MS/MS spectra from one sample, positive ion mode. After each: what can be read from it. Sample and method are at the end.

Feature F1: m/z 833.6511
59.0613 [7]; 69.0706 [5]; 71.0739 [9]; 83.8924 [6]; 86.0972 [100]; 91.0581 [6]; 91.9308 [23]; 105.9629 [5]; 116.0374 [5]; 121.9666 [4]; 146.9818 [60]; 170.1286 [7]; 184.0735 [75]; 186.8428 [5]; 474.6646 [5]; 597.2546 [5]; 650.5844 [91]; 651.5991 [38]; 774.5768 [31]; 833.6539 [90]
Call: C47H91N2NaO6P+; most likely C47H91N2O6P as [M+Na]+. No structure assigned. Likely class: Sphingolipids. (p = 0.96). Elutes at 13.6 min.

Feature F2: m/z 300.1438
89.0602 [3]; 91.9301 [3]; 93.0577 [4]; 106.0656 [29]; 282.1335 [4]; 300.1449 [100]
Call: C14H22NO6+ fits the precursor and fragments; [M+H]+ of C14H21NO6. Structure not assigned. Elutes at 14.9 min.

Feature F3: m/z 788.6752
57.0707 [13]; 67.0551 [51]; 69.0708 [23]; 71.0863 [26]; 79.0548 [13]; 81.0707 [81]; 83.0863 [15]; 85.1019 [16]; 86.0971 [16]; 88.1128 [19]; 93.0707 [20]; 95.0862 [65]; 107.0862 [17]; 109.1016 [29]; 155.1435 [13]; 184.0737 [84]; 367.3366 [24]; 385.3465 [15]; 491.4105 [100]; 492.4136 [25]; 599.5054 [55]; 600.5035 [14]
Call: The ion is best explained as C49H90NO6+. Elutes at 15.2 min.

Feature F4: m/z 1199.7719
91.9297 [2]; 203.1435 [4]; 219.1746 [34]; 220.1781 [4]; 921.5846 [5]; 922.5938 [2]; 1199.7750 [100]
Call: Antioxidant 1010, CC(C)(C)c1cc(CCC(=O)OCC(COC(=O)CCc2cc(C(C)(C)C)c(O)c(C(C)(C)C)c2)(COC(=O)CCc2cc(C(C)(C)C)c(O)c(C(C)(C)C)c2)COC(=O)CCc2cc(C(C)(C)C)c(O)c(C(C)(C)C)c2)cc(C(C)(C)C)c1O; C73H108O12, [M+Na]+. No standard was run. (p = 0.96). Elutes at 12.4 min.
Chance of each structure for C73H108O12 [M+Na]+: Antioxidant 1010, CC(C)(C)c1cc(CCC(=O)OCC(COC(=O)CCc2cc(C(C)(C)C)c(O)c(C(C)(C)C)c2)(COC(=O)CCc2cc(C(C)(C)C)c(O)c(C(C)(C)C)c2)COC(=O)CCc2cc(C(C)(C)C)c(O)c(C(C)(C)C)c2)cc(C(C)(C)C)c1O 0.96; none of these 0.04

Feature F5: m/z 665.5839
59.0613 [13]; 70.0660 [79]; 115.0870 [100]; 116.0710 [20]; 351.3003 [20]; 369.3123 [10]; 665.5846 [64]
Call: C40H77N2O5+; most likely C40H76N2O5 as [M+H]+. No structure assigned. Likely class: Carboxylic acids and derivatives. (p = 0.95). Elutes at 12.9 min.
Chance of each structure for C40H76N2O5 [M+H]+: CCCCCCCCCCCCCC(CC(=O)NC(CCCN)C(=O)O)OC(=O)CCCCCCCCCC1CC1CCCCCC 0.47; CCCCCCCCCC=CCCCCCCCC(=O)OC(CCCCCCCC)CCCCCCC(=O)NC(CCCN)C(=O)O 0.12; CCCCCCC=CCCCCCCCC(=O)OC(CCCCCCCCCC)CCCCCCCC(=O)NC(CCCN)C(=O)O 0.03; none of these 0.38

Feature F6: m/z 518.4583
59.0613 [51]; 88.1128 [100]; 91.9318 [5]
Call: Formula C31H56FN5 ([M+H]+), rings plus double bonds: 6. No structure assigned. Elutes at 10.3 min.

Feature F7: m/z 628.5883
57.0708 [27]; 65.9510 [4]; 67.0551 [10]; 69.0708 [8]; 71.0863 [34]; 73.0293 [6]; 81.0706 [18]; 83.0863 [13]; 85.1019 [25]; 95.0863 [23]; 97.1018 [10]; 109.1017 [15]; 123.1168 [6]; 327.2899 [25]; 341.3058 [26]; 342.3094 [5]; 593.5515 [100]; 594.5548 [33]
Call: Head-group and chain ions give diacylglycerol: DG 17:0_18:0, C38H74O5, [M+NH4]+. The spectrum gives chain length, not branching or attachment site. Elutes at 14.7 min.

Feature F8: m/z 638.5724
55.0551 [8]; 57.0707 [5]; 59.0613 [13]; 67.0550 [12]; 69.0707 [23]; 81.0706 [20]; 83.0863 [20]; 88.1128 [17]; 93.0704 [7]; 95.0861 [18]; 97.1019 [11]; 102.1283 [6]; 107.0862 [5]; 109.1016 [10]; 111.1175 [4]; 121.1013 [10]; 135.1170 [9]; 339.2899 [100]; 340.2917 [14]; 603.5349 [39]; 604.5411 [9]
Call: Composition C39H76NO5+; not identified further. Likely class: Glycerolipids. (p = 1.00). Elutes at 14.0 min.

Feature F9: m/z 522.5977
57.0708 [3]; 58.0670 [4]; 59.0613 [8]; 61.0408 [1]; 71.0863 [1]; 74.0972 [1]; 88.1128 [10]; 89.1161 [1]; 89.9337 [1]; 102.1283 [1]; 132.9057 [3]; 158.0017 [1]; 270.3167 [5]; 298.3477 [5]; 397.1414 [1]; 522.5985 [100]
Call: Composition C36H76N+; not identified further. Likely class: Organonitrogen compounds. (p = 0.99). Elutes at 12.9 min.

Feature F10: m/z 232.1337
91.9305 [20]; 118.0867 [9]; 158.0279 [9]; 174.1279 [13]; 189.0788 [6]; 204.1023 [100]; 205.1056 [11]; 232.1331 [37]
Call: Composition C14H18NO2+; not identified further. (p = 0.99). Elutes at 5.8 min.

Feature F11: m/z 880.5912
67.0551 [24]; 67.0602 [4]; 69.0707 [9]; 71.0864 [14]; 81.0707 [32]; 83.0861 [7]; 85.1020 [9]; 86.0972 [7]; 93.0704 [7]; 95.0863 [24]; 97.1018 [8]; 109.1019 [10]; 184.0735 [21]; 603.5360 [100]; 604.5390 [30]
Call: Composition C45H87NO13P+; not identified further. Likely class: Glycerophospholipids. (p = 0.98). Elutes at 12.3 min.

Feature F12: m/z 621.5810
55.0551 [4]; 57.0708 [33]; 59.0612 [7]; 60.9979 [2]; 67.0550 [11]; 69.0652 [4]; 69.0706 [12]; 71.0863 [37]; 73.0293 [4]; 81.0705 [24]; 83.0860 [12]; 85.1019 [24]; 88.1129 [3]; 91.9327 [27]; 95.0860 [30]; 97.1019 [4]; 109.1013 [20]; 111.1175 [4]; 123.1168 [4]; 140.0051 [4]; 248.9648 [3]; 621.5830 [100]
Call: Ion formula probably C40H77O4+. Elutes at 15.1 min.

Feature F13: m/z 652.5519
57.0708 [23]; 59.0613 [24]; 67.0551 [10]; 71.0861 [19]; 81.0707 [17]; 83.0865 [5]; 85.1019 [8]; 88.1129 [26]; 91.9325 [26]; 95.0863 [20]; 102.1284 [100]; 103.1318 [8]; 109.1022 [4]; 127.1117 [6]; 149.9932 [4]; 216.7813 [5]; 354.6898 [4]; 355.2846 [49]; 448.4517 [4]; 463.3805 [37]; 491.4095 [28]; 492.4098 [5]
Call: Composition C39H74NO6+; not identified further. Likely class: Glycerolipids. (p = 1.00). Elutes at 13.7 min.

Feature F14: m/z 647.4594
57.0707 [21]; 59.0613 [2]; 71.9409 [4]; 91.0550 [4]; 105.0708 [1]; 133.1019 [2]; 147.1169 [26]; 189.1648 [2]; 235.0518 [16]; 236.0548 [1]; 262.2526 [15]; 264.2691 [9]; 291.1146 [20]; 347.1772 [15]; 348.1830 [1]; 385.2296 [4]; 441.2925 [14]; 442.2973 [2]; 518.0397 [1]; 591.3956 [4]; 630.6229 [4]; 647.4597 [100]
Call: C42H64O3P+; most likely C42H63O3P as [M+H]+. No structure assigned. Likely class: Benzene and substituted derivatives. (p = 0.92). Elutes at 14.7 min.
Chance of each structure for C42H63O3P [M+H]+: Irgafos 168, CC(C)(C)c1ccc(OP(Oc2ccc(C(C)(C)C)cc2C(C)(C)C)Oc2ccc(C(C)(C)C)cc2C(C)(C)C)c(C(C)(C)C)c1 0.30; tris(3,5-ditert-butylphenyl) phosphite, CC(C)(C)c1cc(OP(Oc2cc(C(C)(C)C)cc(C(C)(C)C)c2)Oc2cc(C(C)(C)C)cc(C(C)(C)C)c2)cc(C(C)(C)C)c1 0.07; none of these 0.63

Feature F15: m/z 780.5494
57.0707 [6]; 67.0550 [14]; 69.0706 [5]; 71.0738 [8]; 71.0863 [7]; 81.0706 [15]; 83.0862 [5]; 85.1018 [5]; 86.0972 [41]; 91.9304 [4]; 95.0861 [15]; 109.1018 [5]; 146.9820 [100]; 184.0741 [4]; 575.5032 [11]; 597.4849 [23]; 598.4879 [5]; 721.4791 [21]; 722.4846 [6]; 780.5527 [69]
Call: Composition C42H80NNaO8P+; not identified further. Likely class: Glycerophospholipids. (p = 0.96). Elutes at 12.5 min.

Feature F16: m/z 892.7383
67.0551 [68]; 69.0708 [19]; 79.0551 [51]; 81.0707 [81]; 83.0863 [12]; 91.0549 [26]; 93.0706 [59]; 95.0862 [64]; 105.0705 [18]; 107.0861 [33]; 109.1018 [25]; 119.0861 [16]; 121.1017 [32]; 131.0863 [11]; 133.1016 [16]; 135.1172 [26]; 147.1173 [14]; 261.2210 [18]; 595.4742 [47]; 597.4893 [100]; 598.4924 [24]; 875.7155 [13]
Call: triacylglycerol; TG 54:8; C57H94O6; [M+NH4]+. Elutes at 15.3 min.

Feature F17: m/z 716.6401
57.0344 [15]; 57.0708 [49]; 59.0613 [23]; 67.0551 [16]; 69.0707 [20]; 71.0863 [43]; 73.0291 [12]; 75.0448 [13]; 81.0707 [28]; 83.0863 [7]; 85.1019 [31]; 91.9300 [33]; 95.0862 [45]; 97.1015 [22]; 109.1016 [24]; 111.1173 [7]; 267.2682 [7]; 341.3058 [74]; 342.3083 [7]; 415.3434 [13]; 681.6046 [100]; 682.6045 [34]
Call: Composition C42H86NO7+; not identified further. Likely class: Glycerolipids. (p = 1.00). Elutes at 14.4 min.

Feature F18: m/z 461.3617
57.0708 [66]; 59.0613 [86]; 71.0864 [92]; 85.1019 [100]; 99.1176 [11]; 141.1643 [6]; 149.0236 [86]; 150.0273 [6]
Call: Composition C29H49O4+; not identified further. Likely class: Benzene and substituted derivatives. May be an in-source fragment. (p = 1.00). Elutes at 12.5 min.

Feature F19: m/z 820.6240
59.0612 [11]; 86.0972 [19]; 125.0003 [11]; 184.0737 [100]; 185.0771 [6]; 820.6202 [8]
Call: C48H87NO7P+; most likely C48H86NO7P as [M+H]+. No structure assigned. Likely class: Glycerophospholipids. (p = 0.92). Elutes at 12.9 min.

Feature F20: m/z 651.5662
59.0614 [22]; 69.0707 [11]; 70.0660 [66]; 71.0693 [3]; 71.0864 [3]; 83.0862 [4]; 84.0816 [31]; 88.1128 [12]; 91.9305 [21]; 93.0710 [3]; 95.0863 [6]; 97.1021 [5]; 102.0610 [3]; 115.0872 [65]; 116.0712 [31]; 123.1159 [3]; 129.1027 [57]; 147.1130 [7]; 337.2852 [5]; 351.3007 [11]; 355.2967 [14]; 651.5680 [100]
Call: C39H75N2O5+; most likely C39H74N2O5 as [M+H]+. No structure assigned. Likely class: Carboxylic acids and derivatives. (p = 0.93). Elutes at 12.5 min.
Chance of each structure for C39H74N2O5 [M+H]+: CCCCCCCCCC=CCCCCCCCC(=O)OC(CCCCCCC)CCCCCCC(=O)NC(CCCN)C(=O)O 0.30; none of these 0.70

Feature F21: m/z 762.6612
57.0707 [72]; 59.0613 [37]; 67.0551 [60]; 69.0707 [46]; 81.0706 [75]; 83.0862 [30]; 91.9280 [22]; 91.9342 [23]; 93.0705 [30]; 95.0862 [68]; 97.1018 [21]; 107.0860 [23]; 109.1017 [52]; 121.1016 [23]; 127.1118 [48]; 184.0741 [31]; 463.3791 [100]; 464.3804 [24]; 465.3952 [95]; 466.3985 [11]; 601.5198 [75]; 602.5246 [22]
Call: [M+NH4]+ of TG 44:3, C47H84O6 (rule-based lipid annotation). Elutes at 15.1 min.

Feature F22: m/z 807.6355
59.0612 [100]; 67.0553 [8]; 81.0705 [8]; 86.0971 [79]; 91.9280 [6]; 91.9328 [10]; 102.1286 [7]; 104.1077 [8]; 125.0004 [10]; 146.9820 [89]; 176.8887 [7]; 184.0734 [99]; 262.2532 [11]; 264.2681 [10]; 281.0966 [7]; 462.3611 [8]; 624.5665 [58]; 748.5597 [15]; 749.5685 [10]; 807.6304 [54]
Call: Composition C45H89N2NaO6P+; not identified further. Likely class: Sphingolipids. (p = 0.99). Elutes at 13.6 min.

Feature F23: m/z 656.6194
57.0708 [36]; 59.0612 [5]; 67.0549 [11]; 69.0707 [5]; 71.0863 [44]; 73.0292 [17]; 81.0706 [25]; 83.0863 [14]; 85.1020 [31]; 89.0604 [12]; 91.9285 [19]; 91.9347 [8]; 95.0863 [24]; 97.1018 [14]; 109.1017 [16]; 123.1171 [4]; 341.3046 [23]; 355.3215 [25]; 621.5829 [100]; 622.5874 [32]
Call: Level 3: DG 18:0_19:0 | C40H78O5 | [M+NH4]+. Elutes at 15.2 min.

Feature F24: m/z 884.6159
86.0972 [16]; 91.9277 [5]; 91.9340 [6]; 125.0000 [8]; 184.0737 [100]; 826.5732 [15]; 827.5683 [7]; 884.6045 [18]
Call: Level 3: PC 44:9 | C52H86NO8P | [M+H]+. Elutes at 12.2 min.

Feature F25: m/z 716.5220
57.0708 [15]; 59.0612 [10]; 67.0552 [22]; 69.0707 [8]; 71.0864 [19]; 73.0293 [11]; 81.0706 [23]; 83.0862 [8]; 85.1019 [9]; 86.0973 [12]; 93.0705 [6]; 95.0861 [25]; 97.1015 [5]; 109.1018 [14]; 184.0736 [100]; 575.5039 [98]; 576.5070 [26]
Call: Composition C39H75NO8P+; not identified further. Likely class: Glycerophospholipids. (p = 1.00). Elutes at 12.6 min.

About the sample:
Source: Homo sapiens
Mass spectrometer: Q-Exactive
Preparation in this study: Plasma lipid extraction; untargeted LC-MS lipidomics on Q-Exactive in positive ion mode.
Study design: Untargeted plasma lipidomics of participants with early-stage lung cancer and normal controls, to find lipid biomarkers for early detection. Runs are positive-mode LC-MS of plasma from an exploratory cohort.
Clinical group: early-stage lung cancer
Method: positive mode LC-MS, Q-Exactive
Material: plasma
Dataset: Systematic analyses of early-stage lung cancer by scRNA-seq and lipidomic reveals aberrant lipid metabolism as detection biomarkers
